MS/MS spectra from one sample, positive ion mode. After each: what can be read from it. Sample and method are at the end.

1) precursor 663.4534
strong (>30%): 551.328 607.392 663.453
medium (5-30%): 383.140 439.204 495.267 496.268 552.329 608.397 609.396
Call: Putatively Tris(2,4-di-tert-butylphenyl)phosphate (C42H63O4P, [M+H]+): CC(C)(C)c1ccc(OP(=O)(Oc2ccc(C(C)(C)C)cc2C(C)(C)C)Oc2ccc(C(C)(C)C)cc2C(C)(C)C)c(C(C)(C)C)c1 Stereochemistry is not determined. RT = 380 s.
Peak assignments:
383.140 = C22H24O4P+
439.204 = C26H32O4P+
495.267 = C30H40O4P+
551.328 = C34H48O4P+
607.392 = C38H56O4P+ (C4H8 lost)
663.453 = C42H64O4P+ (precursor)

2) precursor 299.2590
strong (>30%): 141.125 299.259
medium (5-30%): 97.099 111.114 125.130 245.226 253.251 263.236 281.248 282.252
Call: Composition C18H35O3+; not identified further. Confidence 1.00. RT = 292 s.
Peak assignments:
97.099 = C7H13+
141.125 = C9H17O+
245.226 = C18H29+ (3 H2O lost)
253.251 = C17H33O+ (CH2O2 lost)
263.236 = C18H31O+ (2 H2O lost)
281.248 = C18H33O2+ (H2O lost)
299.259 = C18H35O3+ (precursor)

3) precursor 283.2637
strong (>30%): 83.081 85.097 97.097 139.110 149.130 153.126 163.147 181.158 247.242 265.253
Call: Composition C18H35O2+; not identified further. Confidence 1.00. RT = 287 s.
Peak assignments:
139.110 = C9H15O+
149.130 = C11H17+
153.126 = C10H17O+
181.158 = C12H21O+
247.242 = C18H31+ (2 H2O lost)
265.253 = C18H33O+ (H2O lost)

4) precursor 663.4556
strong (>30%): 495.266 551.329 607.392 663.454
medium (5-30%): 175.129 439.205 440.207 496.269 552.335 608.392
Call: Putatively Tris(2,4-di-tert-butylphenyl)phosphate (C42H63O4P, [M+H]+): CC(C)(C)c1ccc(OP(=O)(Oc2ccc(C(C)(C)C)cc2C(C)(C)C)Oc2ccc(C(C)(C)C)cc2C(C)(C)C)c(C(C)(C)C)c1. RT = 379 s.
Peak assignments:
439.205 = C26H32O4P+
495.266 = C30H40O4P+
551.329 = C34H48O4P+
607.392 = C38H56O4P+ (C4H8 lost)
663.454 = C42H64O4P+ (precursor)

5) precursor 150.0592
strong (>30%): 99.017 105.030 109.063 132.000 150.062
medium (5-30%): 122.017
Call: Unassigned. RT = 40 s

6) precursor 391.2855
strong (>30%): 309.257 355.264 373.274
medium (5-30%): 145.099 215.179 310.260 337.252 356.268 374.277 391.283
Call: C24H38O4, seen as [M+H]+. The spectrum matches 12-Ketolithocholic acid, CC(CCC(=O)O)C1CCC2C3CCC4CC(O)CCC4(C)C3CC(=O)C12C (MSI level 2). RT = 237 s.
Peak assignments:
145.099 = C11H13+
215.179 = C16H23+
309.257 = C23H33+ (CH6O4 lost)
337.252 = C24H33O+ (3 H2O lost)
355.264 = C24H35O2+ (2 H2O lost)
373.274 = C24H37O3+ (H2O lost)
391.283 = C24H39O4+ (precursor)

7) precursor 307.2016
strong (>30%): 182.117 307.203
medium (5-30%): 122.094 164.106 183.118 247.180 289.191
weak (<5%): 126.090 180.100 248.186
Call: Best ion formula, uncertain: C17H27N2O3+. Confidence 0.84. RT = 194 s.
Peak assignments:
164.106 = C10H14NO+
182.117 = C10H16NO2+
247.180 = C15H23N2O+ (C2H4O2 lost)
289.191 = C17H25N2O2+ (H2O lost)
307.203 = C17H27N2O3+ (precursor)

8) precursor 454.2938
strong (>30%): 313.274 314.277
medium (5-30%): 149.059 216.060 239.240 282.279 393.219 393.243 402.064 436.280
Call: [M+H]+ of LPE 16:0, C21H44NO7P (rule-based lipid annotation). RT = 263 s.
Peak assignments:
149.059 = C9H9O2+
216.060 = C5H15NO6P+
282.279 = C18H36NO+
313.274 = C19H37O3+
436.280 = C21H43NO6P+ (H2O lost)

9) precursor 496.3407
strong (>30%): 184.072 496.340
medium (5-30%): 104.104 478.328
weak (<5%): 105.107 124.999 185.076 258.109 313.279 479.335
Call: Composition C24H51NO7P+; not identified further. Class: Glycerophospholipids. Confidence 0.99. RT = 263 s.
Peak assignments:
184.072 = C5H15NO4P+
478.328 = C24H49NO6P+ (H2O lost)
496.340 = C24H51NO7P+ (precursor)

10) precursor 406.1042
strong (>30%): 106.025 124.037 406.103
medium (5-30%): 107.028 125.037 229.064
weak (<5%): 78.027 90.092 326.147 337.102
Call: Formula only (level 4): C16H18F3N3O4S, [M+H]+. RT = 200 s.
Peak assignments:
124.037 = C4H5F3N+
406.103 = C16H19F3N3O4S+ (precursor)

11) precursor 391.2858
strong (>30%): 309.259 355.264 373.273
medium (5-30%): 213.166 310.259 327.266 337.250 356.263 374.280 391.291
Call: C24H38O4, [M+H]+: 12-Ketolithocholic acid or an isomer (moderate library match). CC(CCC(=O)O)C1CCC2C3CCC4CC(O)CCC4(C)C3CC(=O)C12C. RT = 238 s.
Peak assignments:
309.259 = C23H33+ (CH6O4 lost)
327.266 = C23H35O+ (CH2O2 + H2O lost)
337.250 = C24H33O+ (3 H2O lost)
355.264 = C24H35O2+ (2 H2O lost)
373.273 = C24H37O3+ (H2O lost)

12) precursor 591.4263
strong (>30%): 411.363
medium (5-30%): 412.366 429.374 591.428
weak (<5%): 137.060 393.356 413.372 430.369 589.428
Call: C35H59O7+; most likely C35H58O7 as [M+H]+. No structure assigned. Confidence 0.95. RT = 315 s.
Peak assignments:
411.363 = C29H47O+
429.374 = C29H49O2+
591.428 = C35H59O7+ (precursor)
Chance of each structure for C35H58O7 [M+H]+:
CCC(CCC(C)C1CCC2C3C(=O)C=C4CC(OC5OC(CO)C(O)C(O)C5O)CCC4(C)C3CCC12C)C(C)C 0.47
other 0.53

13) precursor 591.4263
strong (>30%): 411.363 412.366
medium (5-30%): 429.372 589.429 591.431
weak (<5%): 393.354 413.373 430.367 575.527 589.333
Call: C35H59O7+; most likely C35H58O7 as [M+H]+. No structure assigned. Confidence 0.95. RT = 316 s.
Peak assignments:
411.363 = C29H47O+
413.373 = C29H49O+
429.372 = C29H49O2+
Chance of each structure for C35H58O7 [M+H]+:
CCC(CCC(C)C1CCC2C3C(=O)C=C4CC(OC5OC(CO)C(O)C(O)C5O)CCC4(C)C3CCC12C)C(C)C 0.47
other 0.53

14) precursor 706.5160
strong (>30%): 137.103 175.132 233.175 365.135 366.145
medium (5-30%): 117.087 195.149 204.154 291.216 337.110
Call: Unknown. RT = 355 s

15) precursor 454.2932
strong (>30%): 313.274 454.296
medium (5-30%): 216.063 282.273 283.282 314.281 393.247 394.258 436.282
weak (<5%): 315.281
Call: [M+H]+ of LPE 16:0, C21H44NO7P (rule-based lipid annotation). RT = 262 s.
Peak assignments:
313.274 = C19H37O3+
436.282 = C21H43NO6P+ (H2O lost)
454.296 = C21H45NO7P+ (precursor)

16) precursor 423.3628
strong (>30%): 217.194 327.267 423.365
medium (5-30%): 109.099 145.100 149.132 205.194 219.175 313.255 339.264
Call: Composition C30H47O+; not identified further. Confidence 0.97. RT = 359 s.
Peak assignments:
109.099 = C8H13+
145.100 = C11H13+
149.132 = C11H17+
205.194 = C15H25+
217.194 = C16H25+
219.175 = C15H23O+
327.267 = C23H35O+ (C7H12 lost)
339.264 = C24H35O+ (C6H12 lost)
423.365 = C30H47O+ (precursor)

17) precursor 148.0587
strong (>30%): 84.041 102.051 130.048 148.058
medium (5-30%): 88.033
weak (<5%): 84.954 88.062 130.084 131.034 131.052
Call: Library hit: glutamic acid; C5H9NO4; [M+H]+; NC(CCC(=O)O)C(=O)O. No standard was run, so an isomer is possible. RT = 14 s.
Peak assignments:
130.048 = C5H8NO3+ (H2O lost)
131.034 = C5H7O4+ (NH3 lost)
148.058 = C5H10NO4+ (precursor)

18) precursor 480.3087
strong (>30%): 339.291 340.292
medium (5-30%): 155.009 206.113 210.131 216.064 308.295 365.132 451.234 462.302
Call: [M+H]+ of LPE 18:1, C23H46NO7P (rule-based lipid annotation). The chain is known only by its carbons and double bonds. RT = 268 s.
Peak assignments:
155.009 = C3H8O5P+
308.295 = C20H38NO+
339.291 = C21H39O3+

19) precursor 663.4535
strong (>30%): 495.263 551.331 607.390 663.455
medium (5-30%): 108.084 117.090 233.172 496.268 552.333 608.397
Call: Tentative: Tris(2,4-di-tert-butylphenyl)phosphate (C42H63O4P, [M+H]+), CC(C)(C)c1ccc(OP(=O)(Oc2ccc(C(C)(C)C)cc2C(C)(C)C)Oc2ccc(C(C)(C)C)cc2C(C)(C)C)c(C(C)(C)C)c1, or a close isomer. RT = 378 s.
Peak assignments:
495.263 = C30H40O4P+
551.331 = C34H48O4P+
607.390 = C38H56O4P+ (C4H8 lost)
663.455 = C42H64O4P+ (precursor)

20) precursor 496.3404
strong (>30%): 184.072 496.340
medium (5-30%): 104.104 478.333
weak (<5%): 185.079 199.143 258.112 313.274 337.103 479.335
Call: Composition C24H51NO7P+; not identified further. Confidence 0.99. RT = 263 s.
Peak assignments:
184.072 = C5H15NO4P+
185.079 = C9H13O4+
313.274 = C19H37O3+
496.340 = C24H51NO7P+ (precursor)

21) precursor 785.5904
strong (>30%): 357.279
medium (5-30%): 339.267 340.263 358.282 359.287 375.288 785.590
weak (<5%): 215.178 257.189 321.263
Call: C48H81O8+; most likely C48H80O8 as [M+H]+. No structure assigned. Confidence 0.76. RT = 248 s.
Peak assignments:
257.189 = C18H25O+
339.267 = C24H35O+
357.279 = C24H37O2+
375.288 = C24H39O3+
785.590 = C48H81O8+ (precursor)

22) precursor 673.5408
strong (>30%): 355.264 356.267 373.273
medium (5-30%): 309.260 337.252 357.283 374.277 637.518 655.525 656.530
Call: C42H73O6+; most likely C42H72O6 as [M+H]+. No structure assigned. Confidence 0.96. RT = 369 s.
Peak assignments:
337.252 = C24H33O+
355.264 = C24H35O2+
373.273 = C24H37O3+
637.518 = C42H69O4+ (2 H2O lost)
655.525 = C42H71O5+ (H2O lost)

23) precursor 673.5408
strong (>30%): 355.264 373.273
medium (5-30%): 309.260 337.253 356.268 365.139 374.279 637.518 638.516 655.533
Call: C42H73O6+; most likely C42H72O6 as [M+H]+. No structure assigned. Confidence 0.95. RT = 368 s.
Peak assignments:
309.260 = C23H33+
337.253 = C24H33O+
355.264 = C24H35O2+
373.273 = C24H37O3+
637.518 = C42H69O4+ (2 H2O lost)
655.533 = C42H71O5+ (H2O lost)

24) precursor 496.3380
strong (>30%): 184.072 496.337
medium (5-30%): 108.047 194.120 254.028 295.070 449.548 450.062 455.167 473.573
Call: Composition C24H51NO7P+; not identified further. Confidence 0.98. RT = 259 s.
Peak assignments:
184.072 = C5H15NO4P+
496.337 = C24H51NO7P+ (precursor)

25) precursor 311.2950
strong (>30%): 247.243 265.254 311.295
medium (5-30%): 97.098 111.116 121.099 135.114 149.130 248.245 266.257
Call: C20H39O2+; most likely C20H38O2 as [M+H]+. No structure assigned. Confidence 0.98. RT = 327 s.
Peak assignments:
111.116 = C8H15+
149.130 = C11H17+
247.243 = C18H31+ (C2H8O2 lost)
265.254 = C18H33O+ (C2H6O lost)
311.295 = C20H39O2+ (precursor)

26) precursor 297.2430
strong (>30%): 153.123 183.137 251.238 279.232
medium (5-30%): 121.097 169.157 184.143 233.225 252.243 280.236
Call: Composition C18H33O3+; not identified further. Confidence 1.00. RT = 284 s.
Peak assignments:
169.157 = C11H21O+
183.137 = C11H19O2+
233.225 = C17H29+ (CH2O2 + H2O lost)
251.238 = C17H31O+ (CH2O2 lost)
279.232 = C18H31O2+ (H2O lost)

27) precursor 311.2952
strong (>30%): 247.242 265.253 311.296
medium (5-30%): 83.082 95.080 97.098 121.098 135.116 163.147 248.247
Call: C20H39O2+; most likely C20H38O2 as [M+H]+. No structure assigned. Confidence 0.97. RT = 328 s.
Peak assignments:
135.116 = C10H15+
163.147 = C12H19+
247.242 = C18H31+ (C2H8O2 lost)
265.253 = C18H33O+ (C2H6O lost)
311.296 = C20H39O2+ (precursor)

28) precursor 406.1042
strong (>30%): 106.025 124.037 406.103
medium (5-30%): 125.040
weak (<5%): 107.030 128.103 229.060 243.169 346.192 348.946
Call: Not annotated. RT = 200 s

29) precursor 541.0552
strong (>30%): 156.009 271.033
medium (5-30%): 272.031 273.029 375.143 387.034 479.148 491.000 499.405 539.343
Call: Unassigned. RT = 145 s

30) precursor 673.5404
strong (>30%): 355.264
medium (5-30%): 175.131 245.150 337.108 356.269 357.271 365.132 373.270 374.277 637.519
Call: C42H73O6+; most likely C42H72O6 as [M+H]+. No structure assigned. Confidence 0.92. RT = 368 s.
Peak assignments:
175.131 = C9H19O3+
245.150 = C16H21O2+
355.264 = C24H35O2+
373.270 = C24H37O3+
637.519 = C42H69O4+ (2 H2O lost)

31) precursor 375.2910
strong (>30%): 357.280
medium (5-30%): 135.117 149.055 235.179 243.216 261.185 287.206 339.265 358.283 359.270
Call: Composition C24H39O3+; not identified further. Class: Steroids and steroid derivatives. Confidence 0.97. RT = 233 s.
Peak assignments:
135.117 = C10H15+
261.185 = C17H25O2+
339.265 = C24H35O+ (2 H2O lost)
357.280 = C24H37O2+ (H2O lost)

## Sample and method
Organism: Homo sapiens
Instrument: maXis
Material: feces
Clinical group: healthy
Title: DrugMetabolism
